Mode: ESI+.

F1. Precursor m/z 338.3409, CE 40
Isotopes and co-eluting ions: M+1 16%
338.3410/100.0 precursor;
69.0706/43.3 C5H9+;
83.0860/28.3 C6H11+;
55.0550/23.0 C4H7+;
97.1015/21.4 C7H13+;
321.3137/21.3;
171.1376/19.6;
303.3037/19.5;
81.0704/19.0 C6H9+;
95.0858/17.8 C7H11+;
57.0707/16.8 C4H9+;
111.0805/13.6 C7H11O+;
135.1167/13.2 C10H15+;
71.0860/10.4 C5H11+
Annotation: Ion formula C22H44NO+; adduct and structure open. (p = 1.00). Eluted at 13.2 min.

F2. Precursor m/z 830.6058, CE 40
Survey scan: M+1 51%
184.0731/100.0 C5H15NO4P+;
385.2728/52.6;
86.0970/28.4 C5H12N+;
124.9999/21.6 C2H6O4P+;
446.3379/15.7 C28H46O4+•;
91.0547/14.6 C7H7+;
67.0550/13.8 C5H7+;
79.0548/10.9 C6H7+;
185.0766/10.7;
81.0705/8.5 C6H9+;
93.0703/8.2 C7H9+;
105.0701/6.1 C8H9+;
95.0859/5.6 C7H11+;
60.0816/5.6 C3H10N+
Annotation: Ion formula C49H85NO7P+; adduct and structure open. (p = 0.99). Eluted at 13.2 min.

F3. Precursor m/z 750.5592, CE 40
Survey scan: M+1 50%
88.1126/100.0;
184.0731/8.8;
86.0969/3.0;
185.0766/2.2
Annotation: No annotation. Eluted at 13.2 min.

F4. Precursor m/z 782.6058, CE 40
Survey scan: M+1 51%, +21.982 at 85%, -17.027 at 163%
184.0730/100.0 C5H15NO4P+;
641.5856/80.7 C43H77O3+ loss of C2H8NO4P;
57.0708/47.1 C4H9+;
71.0863/33.2 C5H11+;
86.0970/26.3 C5H12N+;
85.1017/24.1 C6H13+;
362.2760/23.0;
124.9999/18.9 C2H6O4P+;
67.0549/18.8 C5H7+;
57.0344/18.2 C3H5O+;
91.0547/16.3 C7H7+;
81.0704/16.0 C6H9+;
79.0549/15.0 C6H7+;
361.2723/13.2
Annotation: Formula only (level 4): ion C45H85NO7P+; adduct uncertain. Eluted at 13.4 min.

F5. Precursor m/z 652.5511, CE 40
88.1126/100.0;
381.2990/29.4 C23H41O4+;
547.4707/8.8 C35H63O4+ loss of C4H11NO2;
69.0706/6.1 C5H9+;
81.0705/6.1 C6H9+;
67.0550/5.7 C5H7+;
95.0859/4.6 C7H11+;
55.0551/4.4 C4H7+;
71.0498/3.5;
83.0861/3.2;
121.1011/2.9;
93.0704/2.6;
79.0547/2.2;
135.1166/2.0
Annotation: Ion formula C39H74NO6+; adduct and structure open. (p = 0.96). Eluted at 13.2 min.

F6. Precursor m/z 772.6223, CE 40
184.0731/100.0 C5H15NO4P+;
631.5656/34.9 C41H75O4+ loss of C3H12NO3P;
86.0970/29.7 C5H12N+;
124.9999/19.9 C2H6O4P+;
81.0705/12.1 C6H9+;
67.0550/11.7 C5H7+;
95.0860/9.3 C7H11+;
60.0816/6.3 C3H10N+;
57.0708/4.7 C4H9+;
71.0862/3.6;
98.9845/3.6;
71.0736/3.5;
69.0706/3.5;
55.0551/3.4
Annotation: Lipid PC O-36:2 (C44H86NO7P, [M+H]+); chains and positions are not fixed. (p = 0.94). Eluted at 13.1 min.

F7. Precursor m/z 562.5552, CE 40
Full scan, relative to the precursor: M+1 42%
264.2680/100.0 C18H34N+;
250.2523/52.2 C17H32N+;
82.0657/27.5 C5H8N+;
562.5545/11.9 precursor;
282.2784/10.0 C18H36NO+;
252.2679/7.9 C17H34N+;
96.0812/5.8 C6H10N+;
56.0504/5.7 C3H6N+;
268.2629/5.6 C17H34NO+;
67.0550/5.5 C5H7+;
79.0548/5.1 C6H7+;
88.1126/5.0 C5H14N+;
81.0704/4.8 C6H9+;
95.0859/4.4 C7H11+
Annotation: Ion formula C37H72NO2+; adduct and structure open. (p = 1.00). Eluted at 13.2 min.

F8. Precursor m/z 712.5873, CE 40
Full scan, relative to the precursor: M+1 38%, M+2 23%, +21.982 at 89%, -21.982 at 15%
367.3197/100.0 C23H43O3+;
88.1126/47.3;
67.0550/36.6 C5H7+;
81.0704/28.5 C6H9+;
95.0860/26.2 C7H11+;
55.0551/24.1 C4H7+;
91.0545/22.7 C7H7+;
69.0705/21.2 C5H9+;
79.0548/21.2 C6H7+;
93.0702/18.9 C7H9+;
385.2731/18.2 C25H37O3+;
119.0856/14.8 C9H11+;
109.1013/14.4 C8H13+;
57.0707/14.3 C4H9+
Annotation: Ion formula C45H78NO5+; adduct and structure open. (p = 0.97). Eluted at 13.3 min.

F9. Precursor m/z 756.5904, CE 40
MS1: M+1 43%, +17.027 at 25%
365.3043/100.0 C23H41O3+;
81.0705/73.1 C6H9+;
367.3200/66.6 C23H43O3+;
67.0550/61.1 C5H7+;
393.3345/54.9;
184.0732/54.3 C5H15NO4P+;
95.0859/53.1 C7H11+;
55.0551/41.9 C4H7+;
339.2890/35.1 C21H39O3+;
69.0707/34.5 C5H9+;
83.0861/27.3 C6H11+;
392.2906/24.6;
390.2762/21.4 C20H41NO4P+;
109.1014/20.5 C8H13+
Annotation: Ion formula C43H83NO7P+; adduct and structure open. Likely class: Glycerophospholipids. (p = 0.99). Eluted at 13.4 min.

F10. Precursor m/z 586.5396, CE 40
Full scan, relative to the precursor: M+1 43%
313.2728/100.0 C19H37O3+;
551.5026/45.5 C35H67O4+ loss of H2O + NH3;
57.0707/35.1 C4H9+;
71.0862/20.8 C5H11+;
95.0859/15.8 C7H11+;
81.0706/11.1 C6H9+;
109.1014/10.9 C8H13+;
67.0549/9.1 C5H7+;
83.0859/8.3 C6H11+;
85.1016/8.1 C6H13+;
57.0342/6.5 C3H5O+;
69.0706/6.3 C5H9+;
97.1013/5.5 C7H13+;
55.0552/5.5 C4H7+
Annotation: Fragments are those of a diacylglycerol. Mass fits DG 16:0_16:0, C35H68O5, as [M+NH4]+. The spectrum gives chain length, not branching or attachment site. Eluted at 13.4 min.

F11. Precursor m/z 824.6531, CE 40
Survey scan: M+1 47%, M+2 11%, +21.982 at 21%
184.0730/100.0 C5H15NO4P+;
86.0970/33.6 C5H12N+;
124.9999/22.4 C2H6O4P+;
60.0816/7.1 C3H10N+;
71.0736/5.2;
98.9845/3.0;
104.1073/2.9;
146.9813/2.3
Annotation: C48H91NO7P+; most likely C48H90NO7P as [M+H]+. No structure assigned. Likely class: Glycerophospholipids. (p = 0.95). Eluted at 13.1 min.

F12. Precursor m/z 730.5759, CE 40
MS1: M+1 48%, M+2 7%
367.3198/100.0 C23H43O3+;
339.2887/35.0 C21H39O3+;
364.2602/25.3 C18H39NO4P+;
69.0706/25.0 C5H9+;
55.0551/22.9 C4H7+;
81.0704/21.7 C6H9+;
67.0550/20.6 C5H7+;
95.0859/20.3 C7H11+;
83.0861/17.6 C6H11+;
57.0707/11.5 C4H9+;
93.0703/11.0 C7H9+;
97.1015/11.0 C7H13+;
79.0548/10.6 C6H7+;
392.2910/10.4 C24H40O4+•
Annotation: Lipid PE O-36:2 (C41H80NO7P, [M+H]+); chains and positions are not fixed. (p = 0.93). Eluted at 13.3 min.

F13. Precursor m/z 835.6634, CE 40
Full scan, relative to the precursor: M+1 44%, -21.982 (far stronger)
184.0730/100.0;
86.0969/74.0 C5H12N+;
776.5904/67.6;
835.6633/36.5 precursor;
652.5993/33.0;
124.9998/22.7;
146.9815/20.3;
71.0736/14.0;
185.0766/10.6;
60.0816/5.5 C3H10N+;
98.9846/4.4;
87.1004/3.3;
104.1071/2.8;
67.0550/2.6
Annotation: Ion formula C47H93N2NaO6P+; adduct and structure open. Likely class: Sphingolipids. (p = 0.92). Eluted at 13.4 min.

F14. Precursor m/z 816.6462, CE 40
184.0731/100.0 C5H15NO4P+;
86.0970/30.1 C5H12N+;
124.9998/22.5 C2H6O4P+;
185.0765/14.9;
186.0774/9.7;
60.0816/6.2 C3H10N+;
98.9845/4.3 H4O4P+;
71.0736/3.8;
87.1002/3.8;
104.1073/2.4;
127.0040/2.1
Annotation: Lipid PC 38:1 (C46H90NO8P, [M+H]+); chains and positions are not fixed. (p = 0.99). Eluted at 13.4 min.

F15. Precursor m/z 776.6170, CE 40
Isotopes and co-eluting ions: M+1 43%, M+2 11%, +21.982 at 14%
184.0730/100.0 C5H15NO4P+;
86.0969/27.5 C5H12N+;
124.9998/20.2 C2H6O4P+;
185.0765/6.6;
60.0816/5.9 C3H10N+;
186.0774/4.3;
71.0737/3.8;
98.9845/3.5;
385.2722/2.8;
104.1074/2.2;
776.6176/2.1 precursor;
87.1000/2.0
Annotation: Level 3: PC 35:0 | C43H86NO8P | [M+H]+. Eluted at 13.1 min.

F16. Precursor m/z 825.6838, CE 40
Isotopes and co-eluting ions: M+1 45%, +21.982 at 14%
184.0730/100.0 C5H15NO4P+;
86.0969/26.8 C5H12N+;
124.9998/19.3 C2H6O4P+;
60.0816/5.7 C3H10N+;
98.9845/4.2 H4O4P+;
71.0737/3.8;
185.0763/3.8;
104.1073/2.1
Annotation: Ion formula C48H94N2O6P+; adduct and structure open. (p = 0.99). Eluted at 13.2 min.

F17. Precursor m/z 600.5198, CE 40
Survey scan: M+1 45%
327.2527/100.0 C19H35O4+;
355.2839/90.9 C21H39O4+;
57.0708/53.5 C4H9+;
95.0860/47.4 C7H11+;
81.0705/45.3 C6H9+;
67.0550/40.8 C5H7+;
523.4702/32.5;
89.0601/32.1;
71.0862/29.8 C5H11+;
109.1015/20.2 C8H13+;
69.0705/16.1 C5H9+;
88.1124/15.4;
93.0702/14.7 C7H9+;
85.1016/14.3 C6H13+
Annotation: C35H70NO6+; most likely C35H66O6 as [M+NH4]+. No structure assigned. (p = 0.95). Eluted at 13.1 min.

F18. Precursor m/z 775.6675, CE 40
184.0731/100.0 C5H15NO4P+;
86.0970/26.3 C5H12N+;
124.9999/20.5 C2H6O4P+;
185.0765/10.0;
60.0816/5.5 C3H10N+;
98.9845/3.7;
71.0736/3.2;
104.1073/2.5;
87.1001/2.4
Annotation: C44H92N2O6P+; most likely C44H91N2O6P as [M+H]+. No structure assigned. Likely class: Sphingolipids. (p = 0.97). Eluted at 13.4 min.

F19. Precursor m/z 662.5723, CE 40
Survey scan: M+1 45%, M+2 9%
339.2884/100.0 C21H39O3+;
363.2884/87.2 C23H39O3+;
67.0550/78.8 C5H7+;
81.0705/64.0 C6H9+;
95.0859/54.1 C7H11+;
93.0703/46.9 C7H9+;
69.0706/41.8 C5H9+;
79.0548/34.4 C6H7+;
627.5342/28.7 C41H71O4+ loss of H2O + NH3;
83.0861/25.2 C6H11+;
121.1013/24.5 C9H13+;
107.0859/21.0 C8H11+;
55.0551/20.1 C4H7+;
109.1014/19.6 C8H13+
Annotation: Ion formula C41H76NO5+; adduct and structure open. Likely class: Glycerolipids. (p = 1.00). Eluted at 13.1 min.

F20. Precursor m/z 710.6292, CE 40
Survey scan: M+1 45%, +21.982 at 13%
102.1281/100.0;
85.1017/26.1 C6H13+;
88.1125/16.7;
57.0707/10.4 C4H9+;
74.0971/9.5;
60.0816/5.6;
67.0550/5.3 C5H7+;
328.0827/4.9;
87.0910/4.2;
380.1271/3.8;
272.9766/3.7
Annotation: Formula only (level 4): ion C43H84NO6+; adduct uncertain. Eluted at 13.2 min.

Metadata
Source: Mus musculus
MS platform: Thermo Q Exactive Plus Orbitrap
Study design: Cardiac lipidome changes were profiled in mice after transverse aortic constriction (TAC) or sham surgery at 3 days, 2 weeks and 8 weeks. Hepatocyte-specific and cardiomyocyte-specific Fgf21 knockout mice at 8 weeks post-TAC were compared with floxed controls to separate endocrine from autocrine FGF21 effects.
Time: 2 weeks post-surgery
Method: positive ion mode, reversed phase C18
Material: heart
Treatment: sham surgery (control)
Genotype: Fgf21 floxed control (wild type)
Study: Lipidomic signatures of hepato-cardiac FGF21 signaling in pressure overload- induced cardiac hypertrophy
